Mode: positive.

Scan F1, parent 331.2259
strong (>30%): 69.0337 [C4H5O+] 69.0701 [C5H9+] 73.0650 [C4H9O+] 81.0700 [C6H9+] 91.0542 [C7H7+] 93.0698 [C7H9+] 95.0855 [C7H11+] 105.0698 [C8H9+] 107.0854 [C8H11+] 109.1011 [C8H13+] 119.0855 [C9H11+] 121.1011 [C9H13+] 131.0855 [C10H11+] 133.1011 [C10H13+] 143.0855 [C11H11+] 145.1012 [C11H13+] 155.0854 [C12H11+] 157.1012 [C12H13+] 159.1173 [C12H15+] 169.1010 [C13H13+] 171.1167 [C13H15+] 183.1167 [C14H15+] 185.1325 [C14H17+] 189.0909 [C12H13O2+] 197.1324 [C15H17+] 253.1948 [C19H25+ loss of C2H6O3] 271.2355 281.1892 [C20H25O+ loss of CH6O2]
Interpretation: Composition C21H31O3+; not identified further. (p = 1.00). RT 279 s.

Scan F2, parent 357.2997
strong (>30%): 57.0703 [C4H9+] 67.0545 [C5H7+] 69.0701 [C5H9+] 81.0700 [C6H9+] 83.0856 [C6H11+] 95.0855 [C7H11+] 97.1011 [C7H13+] 107.0854 [C8H11+] 109.1011 [C8H13+] 121.1011 [C9H13+] 135.1167 [C10H15+] 149.1324 [C11H17+] 247.2417 [C18H31+] 265.2522 [C18H33O+ loss of C3H8O3] 339.2893 [C21H39O3+ loss of H2O]
medium (5-30%): 55.0547 [C4H7+] 57.0340 [C3H5O+] 71.0858 [C5H11+] 79.0544 [C6H7+] 85.1012 [C6H13+] 93.0698 [C7H9+] 97.0648 [C6H9O+] 111.0804 [C7H11O+] 111.1167 [C8H15+] 123.1167 [C9H15+] 137.1323 [C10H17+] 151.1481 [C11H19+] 163.1481 [C12H19+]
Interpretation: Composition C21H41O4+; not identified further. Likely class: Glycerolipids. (p = 1.00). RT 280 s.

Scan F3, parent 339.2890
strong (>30%): 69.0701 [C5H9+] 81.0699 [C6H9+] 83.0856 [C6H11+] 95.0854 [C7H11+] 97.1012 [C7H13+] 339.2894 [precursor]
medium (5-30%): 55.0547 [C4H7+] 57.0339 [C3H5O+] 57.0703 [C4H9+] 67.0545 [C5H7+] 71.0858 [C5H11+] 79.0544 [C6H7+] 93.0699 [C7H9+] 97.0647 [C6H9O+] 107.0854 [C8H11+] 109.1012 [C8H13+] 111.1167 [C8H15+] 121.1012 [C9H13+] 123.1171 [C9H15+] 125.0959 [C8H13O+] 135.1168 [C10H15+] 149.1327 [C11H17+] 247.2418 [C18H31+ loss of C3H8O3] 265.2523 [C18H33O+ loss of C3H6O2]
weak (<5%): 85.1012 [C6H13+] 163.1485 [C12H19+] 227.0831 283.1451
Interpretation: Composition C21H39O3+; not identified further. Likely class: Glycerolipids. May be an in-source fragment. (p = 1.00) Possibly an in-source product of F2. RT 281 s.

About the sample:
Source given for the study: environmental samples
Acquired on: Q Exactive
Preparation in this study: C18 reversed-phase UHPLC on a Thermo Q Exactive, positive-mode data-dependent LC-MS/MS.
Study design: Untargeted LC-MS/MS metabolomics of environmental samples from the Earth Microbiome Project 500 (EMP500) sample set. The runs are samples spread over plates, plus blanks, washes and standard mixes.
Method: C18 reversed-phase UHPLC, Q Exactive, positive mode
Dataset: EMP 500 Metabolomics
